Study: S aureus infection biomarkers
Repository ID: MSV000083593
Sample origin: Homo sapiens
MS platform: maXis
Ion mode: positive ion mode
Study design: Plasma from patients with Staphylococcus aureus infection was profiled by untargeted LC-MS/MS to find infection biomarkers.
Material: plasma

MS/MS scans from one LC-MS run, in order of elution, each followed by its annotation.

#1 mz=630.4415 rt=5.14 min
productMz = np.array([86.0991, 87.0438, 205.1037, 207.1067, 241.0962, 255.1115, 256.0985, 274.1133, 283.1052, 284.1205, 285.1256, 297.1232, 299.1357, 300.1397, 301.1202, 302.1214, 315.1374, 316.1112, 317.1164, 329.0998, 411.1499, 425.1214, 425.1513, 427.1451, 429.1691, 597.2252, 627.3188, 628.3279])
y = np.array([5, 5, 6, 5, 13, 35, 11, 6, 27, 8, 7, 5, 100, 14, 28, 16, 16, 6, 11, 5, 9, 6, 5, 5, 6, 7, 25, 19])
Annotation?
No annotation.

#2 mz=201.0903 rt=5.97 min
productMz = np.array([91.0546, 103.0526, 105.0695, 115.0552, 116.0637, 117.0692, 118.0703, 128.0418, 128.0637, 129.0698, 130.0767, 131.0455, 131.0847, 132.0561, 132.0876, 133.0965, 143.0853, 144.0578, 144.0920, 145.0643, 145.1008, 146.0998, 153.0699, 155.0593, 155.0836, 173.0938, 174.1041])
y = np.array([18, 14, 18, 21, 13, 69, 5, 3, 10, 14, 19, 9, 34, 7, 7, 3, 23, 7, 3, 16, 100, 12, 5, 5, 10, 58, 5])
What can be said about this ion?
The ion is C13H13O2+. Estimated probability 0.99.
Structure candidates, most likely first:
  0.05 2-(1-oxo-3,4-dihydro-2H-naphthalen-2-yl)propanoic acid, CC(C(=O)O)C1CCc2ccccc2C1=O as [M+H-H2O]+
  0.04 2-(2-methyl-1-oxo-3,4-dihydronaphthalen-2-yl)acetic acid, CC1(CC(=O)O)CCc2ccccc2C1=O as [M+H-H2O]+
  0.04 6,7,8,9-tetrahydrodibenzofuran-2-carbaldehyde, O=Cc1ccc2oc3c(c2c1)CCCC3 as [M+H]+
  0.87 something else
Peak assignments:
  m/z 91.0546 C7H7+ (C6H6O2 lost)
  m/z 103.0526 C8H7+ (C5H6O2 lost)
  m/z 105.0695 C8H9+ (C5H4O2 lost)
  m/z 115.0552 C9H7+ (C4H6O2 lost)
  m/z 117.0692 C9H9+ (C4H4O2 lost)
  m/z 129.0698 C10H9+ (C3H4O2 lost)
  m/z 131.0847 C10H11+ (C3H2O2 lost)
  m/z 143.0853 C11H11+ (C2H2O2 lost)
  m/z 145.0643 C10H9O+ (C3H4O lost)
  m/z 145.1008 C11H13+ (C2O2 lost)
  m/z 153.0699 C12H9+ (CH4O2 lost)
  m/z 155.0836 C12H11+ (CH2O2 lost)

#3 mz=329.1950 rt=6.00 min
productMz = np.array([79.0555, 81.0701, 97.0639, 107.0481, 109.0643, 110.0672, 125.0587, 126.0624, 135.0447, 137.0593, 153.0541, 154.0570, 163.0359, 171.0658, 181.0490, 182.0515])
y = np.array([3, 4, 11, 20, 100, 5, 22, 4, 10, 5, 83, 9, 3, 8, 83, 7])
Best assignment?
Likely formula C17H28O6 ([M+H]+, ion C17H29O6+). Likely class: Carboxylic acids and derivatives. Estimated probability 0.98.
Structure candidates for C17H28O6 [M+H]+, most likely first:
  0.08 3,5-bis(butoxycarbonyl)cyclohexane-1-carboxylic acid, CCCCOC(=O)C1CC(C(=O)O)CC(C(=O)OCCCC)C1
  0.06 CC(C)COC(=O)C1CCCC(C(=O)O)C1C(=O)OCC(C)C
  0.06 2,3-bis(butoxycarbonyl)cyclohexane-1-carboxylic acid, CCCCOC(=O)C1CCCC(C(=O)O)C1C(=O)OCCCC
  0.05 2,6-bis(butoxycarbonyl)cyclohexane-1-carboxylic acid, CCCCOC(=O)C1CCCC(C(=O)OCCCC)C1C(=O)O
  0.05 3,4-bis(butoxycarbonyl)cyclohexane-1-carboxylic acid, CCCCOC(=O)C1CCC(C(=O)O)CC1C(=O)OCCCC
  0.70 something else
Peak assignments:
  m/z 97.0639 C6H9O+
  m/z 107.0481 C7H7O+
  m/z 109.0643 C7H9O+
  m/z 125.0587 C7H9O2+
  m/z 135.0447 C8H7O2+ (C9H22O4 lost)
  m/z 137.0593 C8H9O2+ (C9H20O4 lost)
  m/z 153.0541 C8H9O3+ (C9H20O3 lost)
  m/z 171.0658 C8H11O4+ (C9H18O2 lost)
  m/z 181.0490 C9H9O4+ (C8H20O2 lost)

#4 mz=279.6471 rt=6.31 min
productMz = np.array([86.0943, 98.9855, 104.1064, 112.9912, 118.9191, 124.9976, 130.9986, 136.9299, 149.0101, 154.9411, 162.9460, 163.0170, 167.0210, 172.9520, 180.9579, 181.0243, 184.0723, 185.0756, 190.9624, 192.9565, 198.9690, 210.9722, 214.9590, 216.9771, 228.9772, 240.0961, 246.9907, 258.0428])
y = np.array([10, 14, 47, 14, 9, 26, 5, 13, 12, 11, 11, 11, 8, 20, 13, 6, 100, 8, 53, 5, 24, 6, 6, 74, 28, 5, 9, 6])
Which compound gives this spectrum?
No confident match or formula.

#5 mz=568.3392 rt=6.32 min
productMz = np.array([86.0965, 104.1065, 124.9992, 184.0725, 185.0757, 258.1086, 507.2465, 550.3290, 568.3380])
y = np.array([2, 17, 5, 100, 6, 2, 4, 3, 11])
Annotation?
Lipid: LPC 22:6 (C30H50NO7P, [M+H]+). Double-bond position and branching are not determined.
Peak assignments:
  m/z 104.1065 C5H14NO+
  m/z 124.9992 C2H6O4P+
  m/z 184.0725 C5H15NO4P+
  m/z 568.3380 C30H51NO7P+ precursor

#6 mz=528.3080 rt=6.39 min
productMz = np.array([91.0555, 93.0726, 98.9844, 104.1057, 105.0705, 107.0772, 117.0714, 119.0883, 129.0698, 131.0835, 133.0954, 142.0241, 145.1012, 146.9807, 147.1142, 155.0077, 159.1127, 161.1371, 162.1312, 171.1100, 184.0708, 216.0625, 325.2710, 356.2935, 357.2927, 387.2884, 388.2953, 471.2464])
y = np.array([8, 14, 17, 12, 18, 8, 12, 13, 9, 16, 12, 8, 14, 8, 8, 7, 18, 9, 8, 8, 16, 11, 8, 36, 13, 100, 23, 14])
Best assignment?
The ion is C27H47NO7P+. Likely class: Glycerophospholipids. Estimated probability 0.97.
Peak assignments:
  m/z 98.9844 H4O4P+
  m/z 104.1057 C5H14NO+
  m/z 105.0705 C8H9+
  m/z 129.0698 C10H9+
  m/z 145.1012 C11H13+
  m/z 216.0625 C5H15NO6P+
  m/z 325.2710 C20H37O3+
  m/z 356.2935 C24H38NO+ (C3H9O6P lost)
  m/z 387.2884 C25H39O3+ (C2H8NO4P lost)
  m/z 388.2953 C21H43NO3P+ (C6H4O4 lost)
  m/z 471.2464 C24H40O7P+ (C3H7N lost)

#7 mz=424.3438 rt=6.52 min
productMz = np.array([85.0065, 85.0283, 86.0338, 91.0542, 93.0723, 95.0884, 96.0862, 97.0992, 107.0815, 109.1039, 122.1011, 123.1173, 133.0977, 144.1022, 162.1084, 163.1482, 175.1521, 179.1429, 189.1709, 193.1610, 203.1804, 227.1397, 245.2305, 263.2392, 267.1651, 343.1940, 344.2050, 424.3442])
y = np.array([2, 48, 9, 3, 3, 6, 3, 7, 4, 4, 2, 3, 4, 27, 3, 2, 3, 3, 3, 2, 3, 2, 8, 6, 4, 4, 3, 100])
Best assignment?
The ion is C25H46NO4+. Likely class: Fatty Acyls. Estimated probability 0.94.
Peak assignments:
  m/z 85.0283 C4H5O2+
  m/z 91.0542 C7H7+
  m/z 123.1173 C9H15+
  m/z 144.1022 C7H14NO2+
  m/z 163.1482 C12H19+
  m/z 179.1429 C12H19O+
  m/z 203.1804 C15H23+
  m/z 424.3442 C25H46NO4+ precursor

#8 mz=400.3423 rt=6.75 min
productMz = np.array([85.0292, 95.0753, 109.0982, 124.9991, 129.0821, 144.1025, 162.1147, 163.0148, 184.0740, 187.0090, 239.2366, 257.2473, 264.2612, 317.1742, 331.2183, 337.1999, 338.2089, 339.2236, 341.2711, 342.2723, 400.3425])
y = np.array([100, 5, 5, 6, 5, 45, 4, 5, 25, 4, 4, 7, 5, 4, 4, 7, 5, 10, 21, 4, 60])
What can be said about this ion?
acylcarnitine; CAR 16:0; C23H45NO4; [M+H]+. Branching and the place of the chain on the backbone are not determined.
Peak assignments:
  m/z 85.0292 C4H5O2+
  m/z 144.1025 C7H14NO2+
  m/z 257.2473 C16H33O2+ (C7H13NO2 lost)
  m/z 400.3425 C23H46NO4+ precursor

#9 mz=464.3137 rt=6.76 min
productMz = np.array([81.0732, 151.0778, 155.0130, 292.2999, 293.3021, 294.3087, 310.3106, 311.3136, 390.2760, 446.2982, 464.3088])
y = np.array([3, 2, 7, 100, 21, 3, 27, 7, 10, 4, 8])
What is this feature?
Likely formula C23H46NO6P ([M+H]+, ion C23H47NO6P+). Likely class: Glycerophospholipids. Estimated probability 0.98.
Structure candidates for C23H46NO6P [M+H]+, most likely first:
  0.14 CCCCCC=CCC=CCCCCCCCCNCCOP(=O)(O)OCC(O)CO (in silico)
  0.86 something else
Peak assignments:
  m/z 292.2999 C20H38N+ (C3H9O6P lost)
  m/z 310.3106 C20H40NO+ (C3H7O5P lost)
  m/z 390.2760 C20H41NO4P+ (C3H6O2 lost)
  m/z 464.3088 C23H47NO6P+ precursor

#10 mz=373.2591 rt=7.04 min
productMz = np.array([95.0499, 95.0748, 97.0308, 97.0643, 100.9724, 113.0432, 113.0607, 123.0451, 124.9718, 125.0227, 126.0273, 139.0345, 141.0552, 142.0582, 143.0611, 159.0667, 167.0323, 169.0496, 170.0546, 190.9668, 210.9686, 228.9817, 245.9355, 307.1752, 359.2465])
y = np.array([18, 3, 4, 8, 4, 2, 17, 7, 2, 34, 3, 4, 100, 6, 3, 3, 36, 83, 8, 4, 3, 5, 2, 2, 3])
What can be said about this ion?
Likely formula C20H36O6 ([M+H]+, ion C20H37O6+). Estimated probability 0.95.
Peak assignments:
  m/z 95.0499 C6H7O+
  m/z 97.0643 C6H9O+
  m/z 113.0607 C6H9O2+
  m/z 123.0451 C7H7O2+
  m/z 125.0227 C6H5O3+
  m/z 141.0552 C7H9O3+
  m/z 167.0323 C8H7O4+
  m/z 169.0496 C8H9O4+

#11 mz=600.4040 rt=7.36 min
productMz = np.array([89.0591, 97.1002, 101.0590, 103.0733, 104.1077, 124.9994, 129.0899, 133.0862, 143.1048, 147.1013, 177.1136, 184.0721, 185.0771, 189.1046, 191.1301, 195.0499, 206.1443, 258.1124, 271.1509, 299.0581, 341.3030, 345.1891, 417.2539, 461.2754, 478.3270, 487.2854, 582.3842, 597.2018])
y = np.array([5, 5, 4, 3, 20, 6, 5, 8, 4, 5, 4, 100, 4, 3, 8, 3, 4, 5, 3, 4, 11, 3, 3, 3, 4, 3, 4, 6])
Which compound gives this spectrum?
LPC 24:4, C32H58NO7P, [M+H]+; lysophosphatidylcholine by its class-specific fragments.
Peak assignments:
  m/z 97.1002 C7H13+
  m/z 104.1077 C5H14NO+
  m/z 124.9994 C2H6O4P+
  m/z 129.0899 C7H13O2+
  m/z 147.1013 C7H15O3+
  m/z 184.0721 C5H15NO4P+
  m/z 258.1124 C15H16NO3+
  m/z 341.3030 C21H41O3+

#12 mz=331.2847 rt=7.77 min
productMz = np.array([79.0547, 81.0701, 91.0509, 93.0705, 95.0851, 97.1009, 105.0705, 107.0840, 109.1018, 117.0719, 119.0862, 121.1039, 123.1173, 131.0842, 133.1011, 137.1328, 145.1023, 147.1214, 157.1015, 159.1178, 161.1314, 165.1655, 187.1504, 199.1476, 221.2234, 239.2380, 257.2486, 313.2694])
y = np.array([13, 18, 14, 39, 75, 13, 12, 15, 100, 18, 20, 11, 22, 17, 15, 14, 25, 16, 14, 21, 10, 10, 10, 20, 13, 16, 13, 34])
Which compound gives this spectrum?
Likely formula C19H38O4 ([M+H]+, ion C19H39O4+). Estimated probability 0.99.
Peak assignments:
  m/z 79.0547 C6H7+
  m/z 81.0701 C6H9+
  m/z 93.0705 C7H9+
  m/z 95.0851 C7H11+
  m/z 97.1009 C7H13+
  m/z 105.0705 C8H9+
  m/z 107.0840 C8H11+
  m/z 109.1018 C8H13+
  m/z 119.0862 C9H11+
  m/z 123.1173 C9H15+
  m/z 131.0842 C10H11+
  m/z 133.1011 C10H13+ (C9H26O4 lost)
  m/z 137.1328 C10H17+ (C9H22O4 lost)
  m/z 145.1023 C11H13+ (C8H26O4 lost)
  m/z 159.1178 C12H15+ (C7H24O4 lost)
  m/z 161.1314 C12H17+ (C7H22O4 lost)
  m/z 239.2380 C16H31O+ (C3H8O3 lost)
  m/z 257.2486 C16H33O2+ (C3H6O2 lost)

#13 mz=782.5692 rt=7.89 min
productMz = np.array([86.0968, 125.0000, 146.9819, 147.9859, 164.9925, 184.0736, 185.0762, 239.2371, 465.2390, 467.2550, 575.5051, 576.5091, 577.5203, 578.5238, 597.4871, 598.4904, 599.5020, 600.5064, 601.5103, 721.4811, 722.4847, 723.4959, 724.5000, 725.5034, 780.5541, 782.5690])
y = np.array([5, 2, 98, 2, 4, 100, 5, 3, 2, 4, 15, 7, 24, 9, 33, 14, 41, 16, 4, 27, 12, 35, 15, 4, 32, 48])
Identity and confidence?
The ion is C42H82NNaO8P+. Likely class: Glycerophospholipids. Estimated probability 1.00.
Peak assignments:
  m/z 86.0968 C5H12N+
  m/z 146.9819 C2H5NaO4P+
  m/z 575.5051 C37H67O4+
  m/z 723.4959 C39H73NaO8P+ (C3H9N lost)
  m/z 782.5690 C42H82NNaO8P+ precursor

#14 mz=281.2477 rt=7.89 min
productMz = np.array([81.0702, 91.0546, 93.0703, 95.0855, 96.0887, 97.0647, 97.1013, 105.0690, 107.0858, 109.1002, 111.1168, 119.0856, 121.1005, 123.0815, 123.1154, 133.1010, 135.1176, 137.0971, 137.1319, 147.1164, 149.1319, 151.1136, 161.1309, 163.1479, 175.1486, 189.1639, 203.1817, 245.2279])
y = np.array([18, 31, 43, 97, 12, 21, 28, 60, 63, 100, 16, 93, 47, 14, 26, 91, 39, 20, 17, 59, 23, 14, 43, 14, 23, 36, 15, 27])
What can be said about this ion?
The ion is C18H33O2+. Likely class: Fatty Acyls. Estimated probability 1.00.
Peak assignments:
  m/z 81.0702 C6H9+
  m/z 91.0546 C7H7+ (C11H26O2 lost)
  m/z 93.0703 C7H9+ (C11H24O2 lost)
  m/z 95.0855 C7H11+ (C11H22O2 lost)
  m/z 97.0647 C6H9O+ (C12H24O lost)
  m/z 97.1013 C7H13+ (C11H20O2 lost)
  m/z 105.0690 C8H9+ (C10H24O2 lost)
  m/z 107.0858 C8H11+ (C10H22O2 lost)
  m/z 109.1002 C8H13+ (C10H20O2 lost)
  m/z 111.1168 C8H15+ (C10H18O2 lost)
  m/z 119.0856 C9H11+ (C9H22O2 lost)
  m/z 121.1005 C9H13+ (C9H20O2 lost)
  m/z 123.0815 C8H11O+ (C10H22O lost)
  m/z 123.1154 C9H15+ (C9H18O2 lost)
  m/z 133.1010 C10H13+ (C8H20O2 lost)
  m/z 135.1176 C10H15+ (C8H18O2 lost)
  m/z 137.0971 C9H13O+ (C9H20O lost)
  m/z 137.1319 C10H17+ (C8H16O2 lost)
  m/z 147.1164 C11H15+ (C7H18O2 lost)
  m/z 149.1319 C11H17+ (C7H16O2 lost)
  m/z 163.1479 C12H19+ (C6H14O2 lost)
  m/z 245.2279 C18H29+ (2 H2O lost)

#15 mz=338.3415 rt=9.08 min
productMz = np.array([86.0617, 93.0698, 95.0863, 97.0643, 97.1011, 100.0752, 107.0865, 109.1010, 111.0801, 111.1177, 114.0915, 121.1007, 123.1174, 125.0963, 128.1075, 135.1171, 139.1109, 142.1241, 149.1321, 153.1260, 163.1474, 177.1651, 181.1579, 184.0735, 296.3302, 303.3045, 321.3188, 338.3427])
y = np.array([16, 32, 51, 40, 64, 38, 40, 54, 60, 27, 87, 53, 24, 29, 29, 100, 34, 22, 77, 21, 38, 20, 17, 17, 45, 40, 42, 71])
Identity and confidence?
The ion is C22H44NO+. Likely class: Fatty Acyls. Estimated probability 1.00.
Peak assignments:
  m/z 93.0698 C7H9+
  m/z 95.0863 C7H11+
  m/z 97.0643 C6H9O+
  m/z 97.1011 C7H13+
  m/z 100.0752 C5H10NO+
  m/z 107.0865 C8H11+
  m/z 109.1010 C8H13+
  m/z 111.0801 C7H11O+
  m/z 111.1177 C8H15+
  m/z 114.0915 C6H12NO+
  m/z 121.1007 C9H13+
  m/z 123.1174 C9H15+
  m/z 125.0963 C8H13O+
  m/z 128.1075 C7H14NO+
  m/z 135.1171 C10H15+
  m/z 139.1109 C9H15O+ (C13H29N lost)
  m/z 149.1321 C11H17+ (C11H27NO lost)
  m/z 153.1260 C10H17O+ (C12H27N lost)
  m/z 163.1474 C12H19+ (C10H25NO lost)
  m/z 181.1579 C12H21O+ (C10H23N lost)
  m/z 296.3302 C20H42N+ (C2H2O lost)
  m/z 303.3045 C22H39+ (H2O + NH3 lost)
  m/z 338.3427 C22H44NO+ precursor

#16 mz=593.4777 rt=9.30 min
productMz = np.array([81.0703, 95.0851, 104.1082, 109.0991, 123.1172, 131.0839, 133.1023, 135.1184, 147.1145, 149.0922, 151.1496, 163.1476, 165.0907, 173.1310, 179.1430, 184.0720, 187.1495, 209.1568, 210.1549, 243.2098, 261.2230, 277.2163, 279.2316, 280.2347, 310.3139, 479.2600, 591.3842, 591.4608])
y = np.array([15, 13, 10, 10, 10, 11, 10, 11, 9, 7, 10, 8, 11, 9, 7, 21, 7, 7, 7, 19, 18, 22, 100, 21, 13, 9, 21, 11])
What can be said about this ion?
The ion is C36H65O6+. Estimated probability 1.00.
Peak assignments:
  m/z 81.0703 C6H9+
  m/z 95.0851 C7H11+
  m/z 123.1172 C9H15+
  m/z 131.0839 C10H11+
  m/z 133.1023 C10H13+
  m/z 163.1476 C12H19+
  m/z 165.0907 C10H13O2+
  m/z 173.1310 C13H17+
  m/z 179.1430 C12H19O+
  m/z 243.2098 C18H27+
  m/z 261.2230 C18H29O+
  m/z 277.2163 C18H29O2+
  m/z 279.2316 C18H31O2+
